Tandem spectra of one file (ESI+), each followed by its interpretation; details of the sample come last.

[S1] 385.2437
- 86.0962,0.11 C5H12N+
- 127.0861,0.19 C6H11N2O+
- 143.1174,0.02
- 155.0810,0.20 C7H11N2O2+
- 169.1330,0.08 C9H17N2O+
- 171.1122,0.03
- 215.1385,1.00 C10H19N2O3+
- 226.1541,0.02
- 254.1491,0.01
- 255.1330,0.01
- 268.1644,0.02
- 272.1593,0.16 C12H22N3O4+
- 339.2383,0.02
- 385.2427,0.03 C18H33N4O5+ (precursor)
Interpretation: Likely formula C18H32N4O5 ([M+H]+, ion C18H33N4O5+). Likely class: Polypeptides. Retention 111 s.
Possible structures for C18H32N4O5 [M+H]+ (probability): CCC(C)C(N)C(=O)NCC(=O)N1CCCC1C(=O)NC(C(=O)O)C(C)C (in silico) 0.11; CC(C)CC(N)C(=O)NCC(=O)N1CCCC1C(=O)NC(C(=O)O)C(C)C (in silico) 0.11; other 0.78

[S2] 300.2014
- 84.0444,0.05
- 86.0963,0.16
- 89.0596,1.00 C4H9O2+
- 107.0700,0.03
- 116.0703,0.27
- 129.0657,0.05
- 133.0856,0.60 C6H13O3+
- 141.1019,0.04
- 157.1331,0.06
- 169.0967,0.05
- 173.0919,0.10
- 177.1118,0.20
- 195.1233,0.04
- 197.1281,0.19
- 225.1229,0.04
- 239.1482,0.03
- 282.1444,0.08
- 283.1742,0.52 C12H27O7+
Interpretation: The ion is C12H30NO7+. Retention 87 s.

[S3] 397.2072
- 84.0443,0.07 C4H6NO+
- 86.0963,0.04 C5H12N+
- 114.0910,0.03
- 115.0863,0.04
- 116.0703,0.02
- 127.0862,0.04
- 141.0654,0.06 C6H9N2O2+
- 155.0811,0.03
- 169.0604,0.10 C7H9N2O3+
- 169.0967,0.02
- 183.0760,0.13 C8H11N2O3+
- 183.1487,0.63 C10H19N2O+
- 229.1542,1.00 C11H21N2O3+
- 238.1180,0.07 C11H16N3O3+
- 266.1127,0.66 C12H16N3O4+
- 351.2019,0.72 C17H27N4O4+
- 379.1970,0.03
- 397.2065,0.02 C18H29N4O6+ (precursor)
Interpretation: Likely formula C18H28N4O6 ([M+H]+, ion C18H29N4O6+). Likely class: Polypeptides. Retention 116 s.
Possible structures for C18H28N4O6 [M+H]+ (probability): CCC(C)C(NC(=O)C1CCCN1C(=O)CNC(=O)C1CCC(=O)N1)C(=O)O (in silico) 0.18; CC(C)CC(NC(=O)C1CCCN1C(=O)CNC(=O)C1CCC(=O)N1)C(=O)O (in silico) 0.05; other 0.77

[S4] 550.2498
- 86.0963,0.05 C5H12N+
- 91.0540,0.03
- 119.0488,0.04
- 136.0753,1.00 C8H10NO+
- 177.1017,0.04
- 178.0858,0.02
- 188.0700,0.03
- 197.1278,0.07 C10H17N2O2+
- 205.0966,0.06 C11H13N2O2+
- 222.0756,0.03
- 223.1072,0.25 C11H15N2O3+
- 225.1228,0.06 C11H17N2O3+
- 239.1020,0.14 C11H15N2O4+
- 251.1018,0.06 C12H15N2O4+
- 312.1541,0.04
- 326.1334,0.02
- 429.2121,0.04
- 447.2226,0.02
Interpretation: Likely formula C25H35N5O9 ([M+H]+, ion C25H36N5O9+). Retention 125 s.
Possible structures for C25H35N5O9 [M+H]+ (probability): CC(C)CC(NC(=O)C1CCC(=O)N1)C(=O)NC(CO)C(=O)NC(Cc1ccc(O)cc1)C(=O)NCC(=O)O (in silico) 0.12; CCC(C)C(NC(=O)C1CCC(=O)N1)C(=O)NC(CO)C(=O)NC(Cc1ccc(O)cc1)C(=O)NCC(=O)O (in silico) 0.04; other 0.84

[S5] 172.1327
- 81.0698,0.05 C6H9+
- 83.0855,0.05 C6H11+
- 85.0647,0.02
- 91.0540,0.03
- 93.0697,0.03
- 95.0853,0.07 C7H11+
- 109.1010,1.00 C8H13+
- 111.0802,0.04
- 119.0853,0.08 C9H11+
- 130.9659,0.01
- 137.0958,0.06 C9H13O+
- 148.9768,0.03
- 155.1063,0.11 C9H15O2+
- 172.1328,0.03 C9H18NO2+ (precursor)
Interpretation: Likely formula C9H14O2 ([M+NH4]+, ion C9H18NO2+). Retention 126 s.

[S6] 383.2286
- 84.0807,0.05 C5H10N+
- 86.0963,0.05 C5H12N+
- 116.0704,0.03
- 127.0863,0.29 C6H11N2O+
- 129.1019,0.03
- 147.1123,0.03
- 155.0812,0.45 C7H11N2O2+
- 167.0812,0.05 C8H11N2O2+
- 173.0915,0.03
- 183.1487,0.08 C10H19N2O+
- 195.0757,0.04
- 229.1542,1.00 C11H21N2O3+
- 244.1651,0.08 C11H22N3O3+
- 252.1333,0.04
- 270.1443,0.04
- 286.1751,0.26 C13H24N3O4+
- 337.2220,0.04 C17H29N4O3+
- 383.2285,0.33 C18H31N4O5+ (precursor)
Interpretation: Likely formula C18H30N4O5 ([M+H]+, ion C18H31N4O5+). Likely class: Polypeptides. Retention 99 s.
Possible structures for C18H30N4O5 [M+H]+ (probability): CCC(C)C(NC(=O)C1CCCN1C(=O)CNC(=O)C1CCCN1)C(=O)O (in silico) 0.09; CC(C)CC(NC(=O)C1CCCN1C(=O)CNC(=O)C1CCCN1)C(=O)O (in silico) 0.05; other 0.86

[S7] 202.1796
- 79.0542,0.01
- 81.0699,0.14 C6H9+
- 84.0809,0.01 C5H10N+
- 85.0648,0.07 C5H9O+
- 86.0962,0.01
- 88.0393,0.01
- 95.0852,0.03
- 102.0912,0.25 C5H12NO+
- 123.1166,0.45 C9H15+
- 128.0699,0.01
- 146.1173,0.13 C7H16NO2+
- 156.1012,0.01
- 157.0963,0.01
- 174.0550,0.01
- 174.0907,0.01
- 184.0979,0.01
- 184.1324,0.01
- 202.1797,1.00 C11H24NO2+ (precursor)
Interpretation: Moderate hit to 4-Hydroxy-1-(2-hydroxyethyl)-2,2,6,6-tetramethylpiperidine, CC1(C)CC(O)CC(C)(C)N1CCO; C11H23NO2 as [M+H]+. The formula is firmer than the structure. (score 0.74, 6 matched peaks). Retention 93 s.

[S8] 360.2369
- 81.0698,0.05 C6H9+
- 84.0807,0.06 C5H10N+
- 86.0963,0.04 C5H12N+
- 88.0756,0.03 C4H10NO+
- 99.0438,0.03 C5H7O2+
- 102.0911,0.29 C5H12NO+
- 106.0860,0.06 C4H12NO2+
- 115.0387,0.05 C5H7O3+
- 123.1165,0.17 C9H15+
- 128.1066,0.02 C7H14NO+
- 146.1172,0.50 C7H16NO2+
- 159.0649,0.15 C7H11O4+
- 217.1332,0.05
- 220.1176,0.14 C9H18NO5+
- 245.1278,0.02
- 260.1485,0.34 C12H22NO5+
- 263.1385,0.03
- 360.2372,1.00 C18H34NO6+ (precursor)
Interpretation: Likely formula C18H33NO6 ([M+H]+, ion C18H34NO6+). Likely class: Fatty Acyls. Retention 113 s.
Possible structures for C18H33NO6 [M+H]+ (probability): COC(=O)CCC(=O)OCCOCCN1C(C)(C)CC(O)CC1(C)C (in silico) 0.13; COC(=O)CCC(=O)OC1CC(C)(C)N(OCC(C)(C)O)C(C)(C)C1 0.07; other 0.80

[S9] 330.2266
- 76.0758,0.07 C3H10NO+
- 81.0699,0.08 C6H9+
- 84.0808,0.07 C5H10N+
- 86.0964,0.04
- 95.0853,0.02
- 102.0911,0.02
- 115.0387,0.05 C5H7O3+
- 116.1068,1.00 C6H14NO+
- 120.0806,0.02
- 123.1166,0.26 C9H15+
- 133.0493,0.01
- 142.1224,0.04
- 198.1844,0.02
- 330.2267,0.50 C17H32NO5+ (precursor)
Interpretation: Likely formula C17H31NO5 ([M+H]+, ion C17H32NO5+). Retention 122 s.
Possible structures for C17H31NO5 [M+H]+ (probability): COCCN1C(C)(C)CC(OC(=O)CCCC(=O)O)CC1(C)C (in silico) 0.09; COCCN1C(C)(C)CC(OC(=O)CCC(=O)OC)CC1(C)C (in silico) 0.06; other 0.85

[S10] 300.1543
- 76.0394,0.02
- 84.0443,0.16 C4H6NO+
- 84.0808,0.02
- 86.0964,1.00 C5H12N+
- 96.0442,0.02
- 113.0709,0.02
- 116.0703,0.04
- 120.0807,0.05 C8H10N+
- 129.0657,0.02
- 129.1018,0.02
- 132.1017,0.32 C6H14NO2+
- 141.0656,0.09 C6H9N2O2+
- 143.1178,0.11 C7H15N2O+
- 169.0605,0.11 C7H9N2O3+
- 189.1229,0.09 C8H17N2O3+
- 197.1280,0.18 C10H17N2O2+
- 225.1229,0.03
- 254.1492,0.07 C12H20N3O3+
Interpretation: The ion is C13H22N3O5+. Retention 103 s.

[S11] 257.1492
- 81.0699,0.08 C6H9+
- 84.0807,0.05 C5H10N+
- 85.0647,0.03
- 86.0964,0.03
- 98.0599,1.00 C5H8NO+
- 102.0911,0.17 C5H12NO+
- 116.1068,0.05 C6H14NO+
- 123.1165,0.15 C9H15+
- 126.0547,0.57 C6H8NO2+
- 143.0813,0.03
- 143.0939,0.09
- 145.0494,0.05 C6H9O4+
- 162.0757,0.02
- 193.1381,0.13
- 202.1069,0.15 C9H16NO4+
- 211.1437,0.46 C11H19N2O2+
- 234.1771,0.03
- 239.1384,0.02
Interpretation: Likely formula C12H20N2O4 ([M+H]+, ion C12H21N2O4+). Retention 118 s.
Possible structures for C12H20N2O4 [M+H]+ (probability): CCC(C)C(NC(=O)C1CCCN1C=O)C(=O)O (in silico) 0.12; CCC(C)C(NC(=O)CN1CCCC1=O)C(=O)O 0.07; CC(C)CC(NC(=O)C1CCCN1C=O)C(=O)O (in silico) 0.03; other 0.78

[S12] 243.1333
- 81.0698,0.09
- 84.0443,0.68 C4H6NO+
- 84.0807,0.04 C5H10N+
- 86.0963,1.00 C5H12N+
- 102.0911,0.65
- 123.1165,0.21
- 128.1068,0.03
- 129.0655,0.10 C5H9N2O2+
- 132.1016,0.76 C6H14NO2+
- 141.0655,0.07
- 187.1221,0.03
- 193.1380,0.09
- 195.0909,0.03
- 197.1279,0.69 C10H17N2O2+
- 202.1069,0.04
- 215.1183,0.03
- 225.1225,0.03 C11H17N2O3+
- 243.1331,0.14 C11H19N2O4+ (precursor)
Interpretation: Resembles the [M+H]+ spectrum of Pyroglutamylvaline (CC(C)C(NC(=O)C1CCC(=O)N1)C(=O)O, m/z 229.1183); the precursor differs by +CH2. 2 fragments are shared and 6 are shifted. Likely C11H18N2O4, observed as [M+H]+. Treat the relationship as a lead only. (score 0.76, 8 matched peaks). Retention 115 s.

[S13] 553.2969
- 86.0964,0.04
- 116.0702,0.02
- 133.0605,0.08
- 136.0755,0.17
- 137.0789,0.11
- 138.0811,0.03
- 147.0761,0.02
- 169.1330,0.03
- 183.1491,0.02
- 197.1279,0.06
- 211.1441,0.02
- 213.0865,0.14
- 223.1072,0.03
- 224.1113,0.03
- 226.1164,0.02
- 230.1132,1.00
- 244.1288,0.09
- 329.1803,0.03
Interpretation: No annotation. Retention 126 s.

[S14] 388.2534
- 86.0964,0.03
- 87.0439,0.04
- 89.0595,1.00 C4H9O2+
- 107.0700,0.02
- 110.0712,0.01
- 120.0804,0.01
- 131.0701,0.01
- 133.0856,0.72 C6H13O3+
- 136.0754,0.03
- 175.0957,0.01
- 177.1118,0.22 C8H17O4+
- 195.1219,0.01
- 221.1379,0.03
- 239.1490,0.02
- 283.1738,0.04 C12H27O7+
- 327.2008,0.03
- 371.2269,0.32 C16H35O9+
Interpretation: Best structure, with high confidence: Octaethylene glycol, OCCOCCOCCOCCOCCOCCOCCOCCO (C16H34O9, [M+NH4]+). Likely class: Organooxygen compounds. Retention 114 s.
Possible structures for C16H34O9 [M+NH4]+ (probability): Octaethylene glycol, OCCOCCOCCOCCOCCOCCOCCOCCO 0.91; other 0.09

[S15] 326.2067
- 84.0806,0.02
- 86.0963,0.12 C5H12N+
- 110.0709,0.03
- 115.0863,0.01
- 116.0704,0.38 C5H10NO2+
- 136.0753,0.01
- 183.1488,1.00 C10H19N2O+
- 211.1438,0.55 C11H19N2O2+
- 213.1237,0.03
- 229.1542,0.07 C11H21N2O3+
- 326.2079,0.06 C16H28N3O4+ (precursor)
Interpretation: Likely formula C16H27N3O4 ([M+H]+, ion C16H28N3O4+). Retention 104 s.
Possible structures for C16H27N3O4 [M+H]+ (probability): Pro-Ile-Pro, CCC(C)C(NC(=O)C1CCCN1)C(=O)N1CCCC1C(=O)O 0.47; Pro-Leu-Pro, CC(C)CC(NC(=O)C1CCCN1)C(=O)N1CCCC1C(=O)O 0.14; other 0.39

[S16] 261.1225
- 86.0599,0.25 C4H8NO+
- 86.0963,0.04
- 95.0851,0.02
- 103.0539,0.01
- 114.0547,0.16 C5H8NO2+
- 118.0860,0.02
- 120.0805,1.00 C8H10N+
- 123.0801,0.03
- 131.0488,0.07 C9H7O+
- 160.1115,0.01
- 170.0679,0.06
- 170.0963,0.03
- 187.1223,0.05 C12H15N2+
- 215.1169,0.08 C13H15N2O+
- 216.1018,0.03
- 233.1277,0.06 C13H17N2O2+
- 243.1129,0.04 C14H15N2O2+
- 261.1226,0.74 C14H17N2O3+ (precursor)
Interpretation: The ion is C14H17N2O3+. Likely class: Carboxylic acids and derivatives. Retention 114 s.

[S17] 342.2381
- 86.0963,0.16 C5H12N+
- 98.0598,0.02 C5H8NO+
- 116.0703,0.01
- 126.0546,0.02 C6H8NO2+
- 132.1016,0.01 C6H14NO2+
- 183.1487,0.12 C10H19N2O+
- 211.1436,0.11 C11H19N2O2+
- 229.1541,1.00 C11H21N2O3+
- 342.2379,0.14 C17H32N3O4+ (precursor)
Interpretation: [M+H]+, C17H31N3O4, C(C)(CC)C(NC(=O)C1CCCN1C(=O)C(N)C(C)CC)C(=O)O, diprotin A [level 2] A positional isomer or stereoisomer could give the same spectrum. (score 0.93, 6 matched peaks). Retention 124 s.

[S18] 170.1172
- 79.0542,0.41 C6H7+
- 81.0699,0.13 C6H9+
- 83.0855,0.54 C6H11+
- 86.0599,0.12 C4H8NO+
- 93.0697,0.19 C7H9+
- 97.1010,1.00 C7H13+
- 100.0756,0.05 C5H10NO+
- 100.1119,0.13 C6H14N+
- 107.0853,0.93 C8H11+
- 109.1010,0.11 C8H13+
- 124.1118,0.52 C8H14N+
- 125.0958,0.95 C8H13O+
- 128.9506,0.05
- 135.0801,0.44 C9H11O+
- 142.1224,0.31 C8H16NO+
- 152.1066,0.11 C9H14NO+
- 153.0907,0.17 C9H13O2+
- 170.1171,0.74 C9H16NO2+ (precursor)
Interpretation: The ion is C9H16NO2+. Retention 120 s.

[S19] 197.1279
- 84.0443,1.00 C4H6NO+
- 86.0963,0.92 C5H12N+
- 96.0442,0.05 C5H6NO+
- 110.0596,0.01
- 113.0706,0.06 C5H9N2O+
- 129.0655,0.16 C5H9N2O2+
- 141.0655,0.09 C6H9N2O2+
- 152.1067,0.08 C9H14NO+
- 169.1330,0.01
- 197.1282,0.14 C10H17N2O2+ (precursor)
Interpretation: The ion is C10H17N2O2+. Likely class: Carboxylic acids and derivatives. Retention 110 s.
Possible structures (probability): N-(2-hydroxy-3-methylbutyl)-5-oxopyrrolidine-2-carboxamide, CC(C)C(O)CNC(=O)C1CCC(=O)N1 as [M+H-H2O]+ 0.06; Fasoracetam, O=C1CCC(C(=O)N2CCCCC2)N1 as [M+H]+ 0.06; N-(3-hydroxypentyl)-5-oxopyrrolidine-2-carboxamide, CCC(O)CCNC(=O)C1CCC(=O)N1 as [M+H-H2O]+ 0.03; other 0.85

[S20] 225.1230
- 84.0443,0.60 C4H6NO+
- 86.0963,1.00 C5H12N+
- 98.0597,0.01
- 113.0708,0.02
- 129.0655,0.09 C5H9N2O2+
- 141.0655,0.08 C6H9N2O2+
- 152.1067,0.02
- 183.0763,0.01
- 197.1280,0.40 C10H17N2O2+
- 225.1234,0.07 C11H17N2O3+ (precursor)
Interpretation: The ion is C11H17N2O3+. Likely class: Carboxylic acids and derivatives. Retention 78 s.
Possible structures (probability): Pyroglutamylleucine, CC(C)CC(NC(=O)C1CCC(=O)N1)C(=O)O as [M+H-H2O]+ 0.14; CC(C)CC1NC(=O)C(CCC(=O)O)NC1=O as [M+H-H2O]+ 0.13; CC(C)CC1NC(=O)C2CC(=O)CN2C1=O as [M+H]+ (in silico) 0.03; other 0.70

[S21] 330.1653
- 84.0444,0.21 C4H6NO+
- 86.0964,0.56 C5H12N+
- 88.0392,0.11 C3H6NO2+
- 105.0658,0.02
- 106.0497,1.00 C3H8NO3+
- 113.0706,0.02
- 116.0702,0.01
- 129.0656,0.08 C5H9N2O2+
- 141.0656,0.07 C6H9N2O2+
- 175.1189,0.01
- 197.1281,0.66 C10H17N2O2+
- 201.1228,0.03
- 219.1337,0.01
- 225.1231,0.11 C11H17N2O3+
- 312.1541,0.11 C14H22N3O5+
Interpretation: The ion is C14H24N3O6+. Retention 68 s.
Possible structures (probability): Glu-Leu-Ser, CC(C)CC(NC(=O)C(N)CCC(=O)O)C(=O)NC(CO)C(=O)O as [M+H-H2O]+ 0.12; CC(C)CC(NC(=O)C1CCC(=O)N1)C(=O)NC(CO)C(=O)O as [M+H]+ (in silico) 0.07; Glu-Ile-Ser, CCC(C)C(NC(=O)C(N)CCC(=O)O)C(=O)NC(CO)C(=O)O as [M+H-H2O]+ 0.04; other 0.77

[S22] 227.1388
- 84.0444,0.01
- 86.0600,0.21 C4H8NO+
- 86.0964,0.60 C5H12N+
- 113.0707,0.01
- 114.0548,0.14 C5H8NO2+
- 114.0912,0.04 C6H12NO+
- 136.1118,0.04 C9H14N+
- 143.0817,0.01
- 153.1016,0.02
- 153.1384,0.06 C9H17N2+
- 158.0600,0.02
- 181.0973,0.02
- 181.1332,0.08 C10H17N2O+
- 182.1170,0.01
- 199.1438,0.08 C10H19N2O2+
- 209.1297,0.01
- 210.1126,0.01
- 227.1388,1.00 C11H19N2O3+ (precursor)
Interpretation: Likely formula C11H18N2O3 ([M+H]+, ion C11H19N2O3+). Likely class: Carboxylic acids and derivatives. Retention 94 s.
Possible structures for C11H18N2O3 [M+H]+ (probability): CC(C)CC1NC(=O)C2C(O)CCN2C1=O 0.27; cyclo(L-Leu-L-4-Hyp), CC(C)CC1NC(=O)C2CC(O)CN2C1=O 0.12; cyclo(2-Hydroxy-Pro-Leu), CC(C)CC1NC(=O)C2(O)CCCN2C1=O 0.09; CCC(C)C1NC(=O)C2C(O)CCN2C1=O 0.06; CC(C)CC1N=C(O)C2CCC(O)N2C1=O 0.06; other 0.40

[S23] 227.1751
- 83.0856,0.04
- 84.0445,0.01
- 86.0599,0.07 C4H8NO+
- 86.0964,0.15 C5H12N+
- 100.1119,1.00 C6H14N+
- 114.0548,0.01
- 114.0912,0.03
- 117.1384,0.01
- 125.0708,0.05 C6H9N2O+
- 139.0866,0.01
- 153.1386,0.01
- 154.1228,0.01
- 181.1326,0.02
- 182.1177,0.01
- 199.1439,0.01
- 209.1296,0.07
- 209.1645,0.34 C12H21N2O+
- 227.1748,0.45 C12H23N2O2+ (precursor)
Interpretation: The ion is C12H23N2O2+. Retention 72 s.

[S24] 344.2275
- 86.0963,0.02
- 87.0440,0.03
- 89.0595,1.00 C4H9O2+
- 107.0700,0.02
- 131.0699,0.01
- 133.0856,0.74 C6H13O3+
- 177.1117,0.19 C8H17O4+
- 195.1223,0.01
- 221.1378,0.03
- 239.1483,0.04
- 283.1741,0.04
- 327.2004,0.39 C14H31O8+
Interpretation: Best structure, with high confidence: heptaethylene glycol, OCCOCCOCCOCCOCCOCCOCCO (C14H30O8, [M+NH4]+). Likely class: Organooxygen compounds. Retention 104 s.
Possible structures for C14H30O8 [M+NH4]+ (probability): heptaethylene glycol, OCCOCCOCCOCCOCCOCCOCCO 0.96; other 0.04

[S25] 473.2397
- 86.0964,0.06 C5H12N+
- 98.0598,0.25 C5H8NO+
- 116.0704,0.30 C5H10NO2+
- 126.0547,0.24 C6H8NO2+
- 136.0754,0.67 C8H10NO+
- 155.0813,0.02
- 167.1177,0.09 C9H15N2O+
- 169.1332,0.04 C9H17N2O+
- 170.1371,0.03
- 195.1123,0.15 C10H15N2O2+
- 233.1280,0.60 C13H17N2O2+
- 244.1288,0.04 C10H18N3O4+
- 245.1315,0.03
- 261.1227,0.38 C14H17N2O3+
- 279.1331,0.24 C14H19N2O4+
- 358.1757,0.21 C19H24N3O4+
- 376.1860,0.21 C19H26N3O5+
- 473.2384,1.00 C24H33N4O6+ (precursor)
Interpretation: Likely formula C24H32N4O6 ([M+H]+, ion C24H33N4O6+). Likely class: Polypeptides. Retention 103 s.
Possible structures for C24H32N4O6 [M+H]+ (probability): O=C(O)C1CCCN1C(=O)C(Cc1ccc(O)cc1)NC(=O)C1CCCN1C(=O)C1CCCN1 (in silico) 0.23; other 0.77

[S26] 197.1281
- 83.0604,0.01
- 84.0444,1.00 C4H6NO+
- 84.0806,0.01 C5H10N+
- 86.0964,0.99 C5H12N+
- 96.0442,0.04 C5H6NO+
- 98.0603,0.02 C5H8NO+
- 113.0708,0.06 C5H9N2O+
- 127.0862,0.02 C6H11N2O+
- 129.0656,0.14
- 141.0655,0.08 C6H9N2O2+
- 141.1020,0.01 C7H13N2O+
- 152.1066,0.07 C9H14NO+
- 155.0810,0.02 C7H11N2O2+
- 169.1332,0.04 C9H17N2O+
- 179.0691,0.01
- 179.0827,0.01
- 179.1175,0.01 C10H15N2O+
- 197.1281,0.39 C10H17N2O2+ (precursor)
Interpretation: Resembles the [M+H]+ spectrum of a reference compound (C=CC=CC(=O)NCCCCCN, m/z 183.1492); the precursor differs by +O -H2. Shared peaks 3, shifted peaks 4. So [M+H]+ of C10H16N2O2. Reads as CH2 oxidized to a carbonyl. The scaffold is a hypothesis. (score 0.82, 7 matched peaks) Possibly an in-source product of S21. Retention 72 s.

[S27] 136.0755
- 91.0541,1.00 C7H7+
- 118.0649,0.01
- 136.0755,0.27 C8H10NO+ (precursor)
Interpretation: The ion is C8H10NO+. Retention 96 s.

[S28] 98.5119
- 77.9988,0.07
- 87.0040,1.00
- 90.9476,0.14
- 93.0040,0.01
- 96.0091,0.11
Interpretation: No confident match or formula. Retention 95 s.

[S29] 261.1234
- 86.0963,0.03
- 91.0541,0.02
- 98.0598,0.10 C5H8NO+
- 107.0489,0.26 C7H7O+
- 113.0706,0.04 C5H9N2O+
- 113.1070,0.01
- 119.0489,0.02
- 120.0805,0.01
- 136.0754,0.75 C8H10NO+
- 141.1018,0.04 C7H13N2O+
- 147.0437,0.06 C9H7O2+
- 154.0732,0.06
- 155.0811,0.16 C7H11N2O2+
- 169.1331,0.08
- 188.1063,0.04 C12H14NO+
- 197.1279,0.71
- 233.1279,0.11 C13H17N2O2+
- 261.1227,1.00 C14H17N2O3+ (precursor)
Interpretation: [M+H]+ of C14H16N2O3: cyclo(tyrosyl-prolyl), O=C1NC(Cc2ccc(O)cc2)C(=O)N2CCCC12, or an isomer much like it. Retention 75 s.
Possible structures for C14H16N2O3 [M+H]+ (probability): cyclo(tyrosyl-prolyl), O=C1NC(Cc2ccc(O)cc2)C(=O)N2CCCC12 0.91; other 0.09

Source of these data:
Source: Homo sapiens
Instrument: Q Exactive
Run details: clinical group: no disease reported; material: tooth powder; method: C18 reverse phase, ESI positive, Q Exactive; extract: methanol-water (1:1)
Dataset: phase2 1000 teeth
Keywords: Teeth, Stains
